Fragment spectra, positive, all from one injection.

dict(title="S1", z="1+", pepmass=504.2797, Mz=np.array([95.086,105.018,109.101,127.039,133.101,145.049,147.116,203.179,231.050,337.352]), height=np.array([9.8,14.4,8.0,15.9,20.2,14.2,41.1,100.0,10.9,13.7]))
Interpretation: Likely formula C24H38O10 ([M+NH4]+, ion C24H42NO10+). Retention 6.0 min.
Peak formulas, by exact mass: m/z 95.086 C7H11+ | m/z 105.018 C3H5O4+ | m/z 109.101 C8H13+ | m/z 127.039 C6H7O3+ | m/z 133.101 C10H13+ | m/z 145.049 C6H9O4+ | m/z 147.116 C11H15+ | m/z 203.179 C15H23+ | m/z 231.050 C9H11O7+

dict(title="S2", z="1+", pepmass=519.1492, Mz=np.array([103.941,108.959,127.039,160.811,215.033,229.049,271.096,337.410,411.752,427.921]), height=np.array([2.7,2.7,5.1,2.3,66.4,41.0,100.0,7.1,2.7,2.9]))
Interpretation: Likely formula C25H26O12 ([M+H]+, ion C25H27O12+). Likely class: Coumarins and derivatives. Retention 6.2 min.
Peak formulas, by exact mass: m/z 127.039 C6H7O3+ | m/z 215.033 C12H7O4+ | m/z 229.049 C13H9O4+ | m/z 271.096 C16H15O4+

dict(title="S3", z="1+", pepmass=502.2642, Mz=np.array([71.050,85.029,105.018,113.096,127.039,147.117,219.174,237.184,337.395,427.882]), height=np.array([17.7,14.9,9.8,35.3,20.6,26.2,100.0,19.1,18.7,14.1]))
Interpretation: Likely formula C24H36O10 ([M+NH4]+, ion C24H40NO10+). Retention 6.4 min.
Peak formulas, by exact mass: m/z 71.050 C4H7O+ | m/z 85.029 C4H5O2+ | m/z 105.018 C3H5O4+ | m/z 113.096 C7H13O+ | m/z 127.039 C6H7O3+ | m/z 147.117 C11H15+ | m/z 219.174 C15H23O+ | m/z 237.184 C15H25O2+

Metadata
Species: Ficus carica
Mass spectrometer: Orbitrap Fusion
Run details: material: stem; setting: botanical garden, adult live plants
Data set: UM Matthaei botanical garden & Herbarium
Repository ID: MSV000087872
